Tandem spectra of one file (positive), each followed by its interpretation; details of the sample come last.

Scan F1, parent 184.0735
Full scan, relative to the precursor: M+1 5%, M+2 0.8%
• 184.074 100 (precursor)
• 166.063 1 (C5H13NO3P+)
• 125.000 28 (C2H6O4P+)
• 86.096 29 (C5H12N+)
• 60.081 5 (C3H10N+)
Call: Ion formula C5H15NO4P+; adduct and structure open. Retention 0.6 min. Collision energy 32.

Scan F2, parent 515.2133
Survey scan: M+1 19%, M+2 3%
• 515.212 5 (precursor)
• 258.110 100 (C8H21NO6P+)
• 184.073 7 (C5H15NO4P+)
• 125.000 7 (C2H6O4P+)
• 104.107 90 (C5H14NO+)
Call: Ion formula C16H41N2O12P2+; adduct and structure open. Likely class: Glycerophospholipids. Retention 0.6 min. Collision energy 32.

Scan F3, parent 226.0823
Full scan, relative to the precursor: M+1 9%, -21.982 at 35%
• 226.084 36 (precursor)
• 182.093 45 (C8H12N3O2+)
• 180.077 100 (C8H10N3O2+)
• 165.066 12 (C8H9N2O2+)
• 164.082 94 (C8H10N3O+)
• 147.055 39 (C8H7N2O+)
• 136.087 21 (C7H10N3+)
• 134.071 11 (C7H8N3+)
• 123.055 10 (C6H7N2O+)
• 122.071 11 (C6H8N3+)
• 121.076 14 (C7H9N2+)
• 119.060 16 (C7H7N2+)
Call: Ion formula C9H12N3O4+; adduct and structure open. Likely class: Carboxylic acids and derivatives. Retention 0.6 min. Collision energy 32.

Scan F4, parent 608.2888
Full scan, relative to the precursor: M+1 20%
• 608.289 46 (precursor)
• 503.245 5 (C20H35N6O9+)
• 446.224 4
• 378.199 19 (C14H28N5O7+)
• 318.130 6
• 291.167 11 (C11H23N4O5+)
• 231.098 13 (C9H15N2O5+)
• 216.134 49 (C9H18N3O3+)
• 203.103 16 (C8H15N2O4+)
• 198.124 9 (C9H16N3O2+)
• 140.071 8 (C7H10NO2+)
• 129.102 100 (C6H13N2O+)
• 84.081 21 (C5H10N+)
Call: Ion C23H42N7O12+, likely [M+H]+ of C23H41N7O12; structure open. Likely class: Carboxylic acids and derivatives. Retention 0.7 min. Collision energy 32.

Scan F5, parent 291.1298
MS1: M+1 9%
• 291.129 100 (precursor)
• 273.118 11
• 228.097 7
• 225.087 15
• 208.061 8
• 176.067 16 (C5H10N3O4+ (piece *NC(=N)NC(CC(=O)O)C(=O)O))
• 159.076 11 (C6H11N2O3+)
• 158.091 10
• 158.059 7
• 133.097 13 (C5H13N2O2+ (piece *NCCCC(N)C(=O)O))
• 116.071 36 (C5H10NO2+ (piece *CCCC(N)C(=O)O))
• 115.087 9 (C5H11N2O+)
• 88.039 10 (C3H6NO2+)
• 70.065 30 (C4H8N+)
Call: Argininosuccinic acid, N=C(NCCCC(N)C(=O)O)NC(CC(=O)O)C(=O)O; C10H18N4O6, [M+H]+. No standard was run. Likely class: Carboxylic acids and derivatives. Retention 0.7 min. Collision energy 32.
Structure candidates for C10H18N4O6 [M+H]+, most likely first: Argininosuccinic acid, N=C(NCCCC(N)C(=O)O)NC(CC(=O)O)C(=O)O 97%; none of these 3%

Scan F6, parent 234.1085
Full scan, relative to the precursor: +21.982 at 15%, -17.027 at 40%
• 217.082 40 (C8H13N2O5+)
• 216.088 24
• 188.092 19
• 172.061 20 (C7H10NO4+)
• 147.077 33 (C5H11N2O3+)
• 146.045 31 (C5H8NO4+)
• 136.049 63
• 130.050 65 (C5H8NO3+)
• 106.050 100 (C3H8NO3+)
• 105.066 13 (C3H9N2O2+)
• 100.039 12 (C4H6NO2+)
• 88.039 16 (C3H6NO2+)
• 84.044 42 (C4H6NO+)
• 60.045 61 (C2H6NO+)
Call: Ion C8H16N3O5+, likely [M+H]+ of C8H15N3O5; structure open. Retention 0.7 min. Collision energy 32.

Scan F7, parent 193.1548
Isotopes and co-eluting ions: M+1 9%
• 118.086 100 (C5H12NO2+)
Call: Ion formula C8H21N2O3+; adduct and structure open. Retention 0.7 min. Collision energy 32.
Structure candidates for C8H20N2O3 [M+H]+, most likely first: 2-amino-3-[bis(2-hydroxyethyl)amino]-2-methylpropan-1-ol, CC(N)(CO)CN(CCO)CCO 14%; none of these 86%

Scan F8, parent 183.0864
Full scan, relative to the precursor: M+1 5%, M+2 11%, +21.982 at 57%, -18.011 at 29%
• 147.065 15 (C6H11O4+)
• 129.055 35 (C6H9O3+)
• 125.000 14
• 111.044 31 (C6H7O2+)
• 103.039 9 (C4H7O3+)
• 99.044 21 (C5H7O2+)
• 87.044 13 (C4H7O2+)
• 86.097 14
• 85.028 27 (C4H5O2+)
• 83.049 36 (C5H7O+)
• 69.034 100 (C4H5O+)
• 61.040 17
• 61.029 13 (C2H5O2+)
• 57.034 13 (C3H5O+)
Call: C6H14O6, [M+H]+: Mannitol or an isomer (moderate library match). C(O)C(O)C(O)C(O)C(O)CO. Class: Organic oxygen compounds / Organooxygen compounds. Retention 0.7 min. Collision energy 32.

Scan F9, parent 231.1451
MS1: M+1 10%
• 118.086 100 (C5H12NO2+)
Call: Ion formula C9H19N4O3+; adduct and structure open. Likely class: Carboxylic acids and derivatives. Retention 0.7 min. Collision energy 32.

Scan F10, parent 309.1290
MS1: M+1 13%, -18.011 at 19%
• 309.127 12 (precursor)
• 291.118 48
• 273.107 20
• 256.081 11
• 255.098 21 (C11H15N2O5+)
• 238.072 9 (C11H12NO5+)
• 225.087 100 (C10H13N2O4+)
• 213.087 12 (C9H13N2O4+)
• 208.061 54 (C10H10NO4+)
• 196.060 32 (C9H10NO4+)
• 192.065 6 (C10H10NO3+)
• 130.050 33 (C5H8NO3+)
• 97.028 6 (C5H5O2+)
• 84.044 8 (C4H6NO+)
Call: Ion C11H21N2O8+, likely [M+H]+ of C11H20N2O8; structure open. Likely class: Carboxylic acids and derivatives. Retention 0.7 min. Collision energy 32.
Structure candidates for C11H20N2O8 [M+H]+, most likely first: NC(=O)CCC(NCC(=O)C(O)C(O)C(O)CO)C(=O)O 11%; NC(=O)CCC(NC(C=O)C(O)C(O)C(O)CO)C(=O)O (in silico) 11%; NC(CCC(=O)NC(C=O)C(O)C(O)C(O)CO)C(=O)O 4%; none of these 74%

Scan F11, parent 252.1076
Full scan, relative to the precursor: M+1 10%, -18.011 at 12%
• 252.108 100 (precursor)
• 234.097 22 (C9H16NO6+)
• 216.088 14
• 206.102 70 (C8H16NO5+)
• 188.092 30 (C8H14NO4+)
• 164.092 7
• 132.066 25 (C5H10NO3+)
• 129.055 12
• 111.044 11 (C6H7O2+)
• 88.039 7 (C3H6NO2+)
• 86.060 8 (C4H8NO+)
• 84.044 16 (C4H6NO+)
• 69.034 10 (C4H5O+)
• 60.045 15 (C2H6NO+)
Call: Level 3: related to the [M+H]+ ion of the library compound, O=C(O)C(CO)NCC(O)C(O)C(O)CO, with +C (+12.0000 Da). Ion C9H18NO7+, neutral C9H17NO7. Treat the relationship as a lead only. Retention 0.7 min. Collision energy 32.

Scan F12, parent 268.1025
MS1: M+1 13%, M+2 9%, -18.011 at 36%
• 250.092 59 (C9H16NO7+)
• 232.082 46 (C9H14NO6+)
• 172.061 44 (C7H10NO4+)
• 148.061 29 (C5H10NO4+)
• 142.050 15 (C6H8NO3+)
• 130.050 42 (C5H8NO3+)
• 114.067 28
• 106.050 100 (C3H8NO3+)
• 102.055 17 (C4H8NO2+)
• 97.028 17 (C5H5O2+)
• 88.040 16 (C3H6NO2+)
• 85.029 22 (C4H5O2+)
• 84.045 17 (C4H6NO+)
• 60.045 21 (C2H6NO+)
Call: Ion C9H18NO8+, likely [M+H]+ of C9H17NO8; structure open. Retention 0.7 min. Collision energy 32.
Structure candidates for C9H17NO8 [M+H]+, most likely first: N-(1-Deoxy-1-fructosyl)serine, O=C(O)C(CO)NCC1(O)OC(CO)C(O)C1O 11%; none of these 89%

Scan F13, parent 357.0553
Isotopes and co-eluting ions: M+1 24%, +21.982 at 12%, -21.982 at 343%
• 357.056 100 (precursor)
• 339.131 3
• 339.045 37 (C9H17NaO10P+)
• 265.008 18 (C6H11NaO8P+)
• 224.103 12
• 203.053 22 (C6H12NaO6+)
• 195.003 74 (C3H9NaO6P+)
• 176.992 53 (C3H7NaO5P+)
Call: Ion C9H19NaO11P+, likely [M+Na]+ of C9H19O11P; structure open. Retention 0.7 min. Collision energy 32.
Structure candidates for C9H19O11P [M+Na]+, most likely first: Glycerylphosphoinositol, O=P(O)(OCC(O)CO)OC1C(O)C(O)C(O)C(O)C1O 40%; O=P(O)(OC(CO)CO)OC1C(O)C(O)C(O)C(O)C1O (in silico) 5%; O=P(O)(OCC(O)CO)OC1OC(CO)C(O)C(O)C1O 4%; none of these 51%

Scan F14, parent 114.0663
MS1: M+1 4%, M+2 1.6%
• 114.067 100 (precursor)
• 97.029 4
• 86.071 11 (C3H8N3+)
• 80.934 3
Call: Ion formula C4H8N3O+; adduct and structure open. Possibly formed in the source. Retention 0.7 min. Collision energy 32.

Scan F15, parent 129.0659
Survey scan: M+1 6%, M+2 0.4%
• 129.066 50 (precursor)
• 84.045 17 (C4H6NO+)
• 83.060 100 (C4H7N2+)
Call: Ion formula C5H9N2O2+; adduct and structure open. Likely class: Carboxylic acids and derivatives. Retention 0.7 min. Collision energy 32.

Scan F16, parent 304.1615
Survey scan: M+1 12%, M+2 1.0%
• 304.161 100 (precursor)
• 287.135 8 (C11H19N4O5+)
• 286.152 18 (C11H20N5O4+)
• 268.140 9
• 183.113 10 (C9H15N2O2+)
• 175.119 82 (C6H15N4O2+)
• 158.092 14 (C6H12N3O2+)
• 130.098 6 (C5H12N3O+)
• 116.071 16 (C5H10NO2+)
• 114.103 9 (C5H12N3+)
• 112.087 6 (C5H10N3+)
• 84.045 5 (C4H6NO+)
• 70.065 15 (C4H8N+)
• 60.056 8
Call: Ion formula C11H22N5O5+; adduct and structure open. Likely class: Carboxylic acids and derivatives. Retention 0.7 min. Collision energy 32.

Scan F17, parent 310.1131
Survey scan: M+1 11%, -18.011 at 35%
• 310.111 14 (precursor)
• 292.103 100 (C11H18NO8+)
• 274.092 47 (C11H16NO7+)
• 256.082 19 (C11H14NO6+)
• 246.097 15 (C10H16NO6+)
• 226.071 44 (C10H12NO5+)
• 208.060 19 (C10H10NO4+)
• 196.061 41 (C9H10NO4+)
• 148.060 11 (C5H10NO4+)
• 138.055 13 (C7H8NO2+)
• 130.050 19 (C5H8NO3+)
• 126.055 10 (C6H8NO2+)
• 97.029 11 (C5H5O2+)
• 84.045 15 (C4H6NO+)
Call: Ion C11H20NO9+, likely [M+H]+ of C11H19NO9; structure open. Retention 0.7 min. Collision energy 32.
Structure candidates for C11H19NO9 [M+H]+, most likely first: O=CC(NC(CCC(=O)O)C(=O)O)C(O)C(O)C(O)CO 9%; 4-amino-6,8,9,10,11-pentahydroxy-5,7-dioxoundecanoic acid, NC(CCC(=O)O)C(=O)C(O)C(=O)C(O)C(O)C(O)CO 5%; none of these 86%

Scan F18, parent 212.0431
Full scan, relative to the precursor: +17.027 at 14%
• 212.043 100 (precursor)
• 195.017 21 (C4H8N2O5P+)
• 194.033 14 (C4H9N3O4P+)
• 176.074 7
• 167.021 4
• 132.077 5 (C4H10N3O2+ (piece *NC(=N)N(C)CC(=O)O))
• 123.980 20 (CH3NO4P+)
• 122.996 24
• 115.050 5 (C4H7N2O2+ (piece *C(=N)N(C)CC(=O)O))
• 114.066 92 (C4H8N3O+)
• 90.055 93 (C3H8NO2+)
Call: Level 2: Phosphocreatine | C4H10N3O5P | [M+H]+ | CN(CC(=O)O)C(=N)NP(=O)(O)O. Compound class: Organic acids and derivatives / Carboxylic acids and derivatives. Retention 0.7 min. Collision energy 32.

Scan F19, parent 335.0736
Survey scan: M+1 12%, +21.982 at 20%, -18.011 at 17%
• 289.129 4
• 261.037 37 (C6H14O9P+)
• 173.021 41 (C3H10O6P+)
• 163.061 7 (C6H11O5+)
• 127.039 6 (C6H7O3+)
• 109.029 19 (C6H5O2+)
• 98.984 100 (H4O4P+)
• 81.034 8 (C5H5O+)
Call: Ion C9H20O11P+, likely [M+H]+ of C9H19O11P; structure open. Likely class: Glycerophospholipids. Retention 0.7 min. Collision energy 32.
Structure candidates for C9H19O11P [M+H]+, most likely first: Glycerylphosphoinositol, O=P(O)(OCC(O)CO)OC1C(O)C(O)C(O)C(O)C1O 39%; O=P(O)(OCC(O)CO)OC1OC(CO)C(O)C(O)C1O 4%; O=P(O)(OC(CO)CO)OC1C(O)C(O)C(O)C(O)C1O (in silico) 3%; none of these 54%

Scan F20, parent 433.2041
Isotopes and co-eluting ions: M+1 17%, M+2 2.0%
• 433.204 100 (precursor)
• 416.176 5
• 415.194 11 (C16H27N6O7+)
• 398.168 5 (C16H24N5O7+)
• 304.161 21 (C11H22N5O5+)
• 231.098 6 (C9H15N2O5+)
• 175.119 43 (C6H15N4O2+)
• 158.092 17 (C6H12N3O2+)
• 116.071 16 (C5H10NO2+)
• 115.087 6 (C5H11N2O+)
• 112.087 6 (C5H10N3+)
• 102.055 11 (C4H8NO2+)
• 84.044 13 (C4H6NO+)
• 70.065 13 (C4H8N+)
Call: Ion C16H29N6O8+, likely [M+H]+ of C16H28N6O8; structure open. Likely class: Polypeptides. Retention 0.7 min. Collision energy 32.
Structure candidates for C16H28N6O8 [M+H]+, most likely first: glutamylglutamylarginine, NC(N)=NCCCC(NC(=O)C(CCC(=O)O)NC(=O)C(N)CCC(=O)O)C(=O)O 43%; none of these 57%

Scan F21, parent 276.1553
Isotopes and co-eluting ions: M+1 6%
• 276.157 32 (precursor)
• 259.129 17 (C11H19N2O5+)
• 258.150 6
• 213.124 17 (C10H17N2O3+)
• 167.118 17 (C9H15N2O+)
• 147.113 100 (C6H15N2O2+ (piece *NCCCCC(N)C(=O)O))
• 130.086 76 (C6H12NO2+ (piece *CCCCC(N)C(=O)O))
• 130.053 15 (C8H6N2+•)
• 129.102 8 (C6H13N2O+)
• 84.081 64 (C5H10N+)
• 84.045 10 (C4H6NO+)
Call: [M+H]+ of C11H21N3O5; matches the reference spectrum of NC(CCCCNC(=O)CCC(N)C(=O)O)C(=O)O. (Organic acids and derivatives / Carboxylic acids and derivatives). Retention 0.7 min. Collision energy 32.

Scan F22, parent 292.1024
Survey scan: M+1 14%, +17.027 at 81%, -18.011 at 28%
• 292.103 100 (precursor)
• 274.092 51 (C11H16NO7+)
• 246.097 19 (C10H16NO6+)
• 226.071 41 (C10H12NO5+)
• 196.060 24 (C9H10NO4+)
• 163.071 29
• 148.061 16 (C5H10NO4+)
• 145.061 23
• 138.055 18 (C7H8NO2+)
• 130.050 29 (C5H8NO3+)
• 121.029 19 (C7H5O2+)
• 106.050 22 (C3H8NO3+)
• 97.028 16 (C5H5O2+)
• 84.045 25 (C4H6NO+)
Call: Ion formula C11H18NO8+; adduct and structure open. Retention 0.7 min. Collision energy 32.

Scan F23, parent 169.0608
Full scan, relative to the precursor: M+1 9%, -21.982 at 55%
• 169.061 74 (precursor)
• 139.059 15
• 127.058 5
• 125.071 100 (C6H9N2O+)
• 123.055 87 (C6H7N2O+)
• 97.076 44 (C5H9N2+)
• 96.068 7
• 84.044 8 (C4H6NO+)
Call: Ion C7H9N2O3+, likely [M+H]+ of C7H8N2O3; structure open. Likely class: Azoles. Retention 0.7 min. Collision energy 32.
Structure candidates for C7H8N2O3 [M+H]+, most likely first: 3-(1-methylimidazol-4-yl)-2-oxopropanoic acid, Cn1cnc(CC(=O)C(=O)O)c1 31%; none of these 69%

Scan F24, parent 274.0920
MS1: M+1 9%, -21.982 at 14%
• 274.092 60 (precursor)
• 232.082 12 (C9H14NO6+)
• 214.072 19 (C9H12NO5+)
• 197.045 53 (C9H9O5+)
• 196.060 26 (C9H10NO4+)
• 179.034 29 (C9H7O4+)
• 178.050 14 (C9H8NO3+)
• 172.061 15 (C7H10NO4+)
• 167.034 68 (C8H7O4+)
• 166.051 12 (C8H8NO3+)
• 151.039 25 (C8H7O3+)
• 150.055 18 (C8H8NO2+)
• 121.029 100 (C7H5O2+)
• 60.045 14 (C2H6NO+)
Call: Ion formula C11H16NO7+; adduct and structure open. Likely class: Organooxygen compounds. Retention 0.7 min. Collision energy 32.

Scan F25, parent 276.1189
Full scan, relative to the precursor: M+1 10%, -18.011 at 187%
• 276.117 12 (precursor)
• 259.091 5
• 258.108 6
• 241.082 5 (C10H13N2O5+)
• 168.066 4 (C8H10NO3+)
• 147.076 74 (C5H11N2O3+)
• 130.050 100 (C5H8NO3+)
• 102.055 4 (C4H8NO2+)
• 101.071 9 (C4H9N2O+)
• 84.044 38 (C4H6NO+)
Call: Level 2: gamma-Glutamylglutamine | C10H17N3O6 | [M+H]+ | NC(=O)CCC(NC(=O)CCC(N)C(=O)O)C(=O)O Ambiguous: Glu-Gln (NC(=O)CCC(NC(=O)C(N)CCC(=O)O)C(=O)O) fits too. Compound class: Organic acids and derivatives > Carboxylic acids and derivatives. Retention 0.7 min. Collision energy 32.

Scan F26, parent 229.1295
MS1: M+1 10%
• 229.129 100 (precursor)
• 212.103 7 (C9H14N3O3+)
• 211.118 4
• 184.108 10 (C8H14N3O2+)
• 166.098 26 (C8H12N3O+)
• 116.071 52 (C5H10NO2+)
• 114.066 92 (C4H8N3O+)
• 70.065 60 (C4H8N+)
Call: N(delta)-(5-Methyl-4-oxo-2-imidazolin-2-yl)ornithine, C9H16N4O3, [M+H]+, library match (level 2). SMILES CC1N=C(NCCCC(N)C(=O)O)NC1=O The isomer Cc1[nH]c(NCCCC(N)C(=O)O)nc1O fits about as well. Belongs to Organic acids and derivatives > Carboxylic acids and derivatives. Retention 0.7 min. Collision energy 32.

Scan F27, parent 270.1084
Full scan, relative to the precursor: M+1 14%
• 270.109 100 (precursor)
• 226.119 5 (C10H16N3O3+)
• 224.103 55 (C10H14N3O3+)
• 180.113 27 (C9H14N3O+)
• 179.082 3 (C9H11N2O2+)
• 165.102 4 (C9H13N2O+)
• 163.087 3 (C9H11N2O+)
• 162.103 9 (C9H12N3+)
• 153.103 4 (C8H13N2O+)
• 137.071 4 (C7H9N2O+)
• 135.092 15 (C8H11N2+)
• 110.071 18 (C5H8N3+)
• 95.061 5 (C5H7N2+)
• 83.060 5 (C4H7N2+)
Call: Ion C11H16N3O5+, likely [M+H]+ of C11H15N3O5; structure open. Likely class: Carboxylic acids and derivatives. Retention 0.7 min. Collision energy 32.

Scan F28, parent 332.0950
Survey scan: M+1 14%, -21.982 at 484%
• 332.095 100 (precursor)
• 314.085 99 (C11H17NNaO8+)
• 296.074 14
• 272.074 14 (C9H15NNaO7+)
• 252.084 6 (C10H15NNaO5+)
• 244.079 4 (C8H15NNaO6+)
• 236.052 5
• 234.073 4
• 228.084 5 (C8H15NNaO5+)
• 226.069 8 (C8H13NNaO5+)
• 211.057 6 (C8H12NaO5+)
• 210.074 5 (C8H13NNaO4+)
• 176.032 6
• 143.031 7 (C4H8NaO4+)
Call: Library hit: N-acetylneuraminate; C11H19NO9; [M+Na]+; C(O)(CO)C(O)C1OC(O)(C(=O)O)CC(O)C1N=C(C)O. Class: Organic oxygen compounds / Organooxygen compounds. Retention 0.7 min. Collision energy 32.

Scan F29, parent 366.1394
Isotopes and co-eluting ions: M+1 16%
• 366.137 8 (precursor)
• 204.087 12 (C8H14NO5+)
• 186.076 8 (C8H12NO4+)
• 168.066 38 (C8H10NO3+)
• 138.055 100 (C7H8NO2+)
• 126.055 10 (C6H8NO2+)
• 96.044 4
Call: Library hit: Gal.beta.1-4GlcNAc; C14H25NO11; [M+H-H2O]+; OCC1OC(OC2C(CO)OC(O)C(NC(C)=O)C2O)C(O)C(O)C1O. The isomer Glycan Lacto-N-biose (CC(=O)NC1C(O)OC(CO)C(O)C1OC1OC(CO)C(O)C(O)C1O) fits about as well. Belongs to Organic oxygen compounds / Organooxygen compounds. Retention 0.7 min. Collision energy 32.

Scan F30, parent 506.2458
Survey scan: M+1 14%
• 506.246 100 (precursor)
• 276.155 39 (C11H22N3O5+)
• 258.145 40 (C11H20N3O4+)
• 240.133 9
• 231.098 28 (C9H15N2O5+)
• 203.103 36 (C8H15N2O4+)
• 168.066 8 (C8H10NO3+)
• 147.113 22 (C6H15N2O2+)
• 140.071 15 (C7H10NO2+)
• 130.087 20 (C6H12NO2+)
• 129.102 37 (C6H13N2O+)
• 102.055 11 (C4H8NO2+)
• 84.081 24 (C5H10N+)
• 84.045 9 (C4H6NO+)
Call: Ion C20H36N5O10+, likely [M+H]+ of C20H35N5O10; structure open. Likely class: Polypeptides. Retention 0.7 min. Collision energy 32.
Structure candidates for C20H35N5O10 [M+H]+, most likely first: CC(O)C(N)C(=O)NC(CCC(=O)O)C(=O)NC(CCC(=O)O)C(=O)NC(CCCCN)C(=O)O (in silico) 12%; none of these 88%

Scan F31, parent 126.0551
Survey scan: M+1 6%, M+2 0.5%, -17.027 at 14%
• 126.055 35 (precursor)
• 109.029 25 (C6H5O2+)
• 108.044 6 (C6H6NO+)
• 98.060 18 (C5H8NO+)
• 96.044 19 (C5H6NO+)
• 84.045 100 (C4H6NO+)
• 81.034 10 (C5H5O+)
• 80.049 6 (C5H6N+)
• 70.065 5 (C4H8N+)
• 53.039 4 (C4H5+)
Call: Ion formula C6H8NO2+; adduct and structure open. Possibly formed in the source. Retention 0.7 min. Collision energy 32.

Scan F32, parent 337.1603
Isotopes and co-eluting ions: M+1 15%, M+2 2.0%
• 204.086 7 (C8H14NO5+)
• 116.071 100 (C5H10NO2+)
• 70.065 15 (C4H8N+)
Call: Best ion formula, uncertain: C13H25N2O8+. Retention 0.7 min. Collision energy 32.
Structure candidates for C13H24N2O8 [M+H]+, most likely first: CC(=O)NC1C(O)OC(CO)C(O)C1OC(C)CNCC(=O)O 43%; none of these 57%

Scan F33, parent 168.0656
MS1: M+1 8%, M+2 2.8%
• 168.065 8 (precursor)
• 150.055 5 (C8H8NO2+)
• 138.055 100 (C7H8NO2+)
• 126.055 37 (C6H8NO2+)
• 122.060 5
• 98.060 19 (C5H8NO+)
• 96.044 39 (C5H6NO+)
Call: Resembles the [M+H-2H2O]+ spectrum of N-acetylglucosamine (CC(O)=NC1C(O)OC(CO)C(O)C1O, m/z 186.0761); the precursor differs by -H2O. That gives C8H10NO3+. The scaffold is a hypothesis. May be an in-source fragment of F29. Retention 0.7 min. Collision energy 32.

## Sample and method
Organism: Homo sapiens
Mass spectrometer: Thermo Q Exactive HF-X Orbitrap
Study design: Pilot study testing the feasibility of untargeted metabolomics on human seminal plasma from a cohort on environmental effects on sperm and development. Samples are grouped by semen quality and live birth outcome, alongside NIST plasma reference material and pooled QC samples.
Clinical group: low semen quality
Material: seminal plasma
Birth outcome: Live birth
Run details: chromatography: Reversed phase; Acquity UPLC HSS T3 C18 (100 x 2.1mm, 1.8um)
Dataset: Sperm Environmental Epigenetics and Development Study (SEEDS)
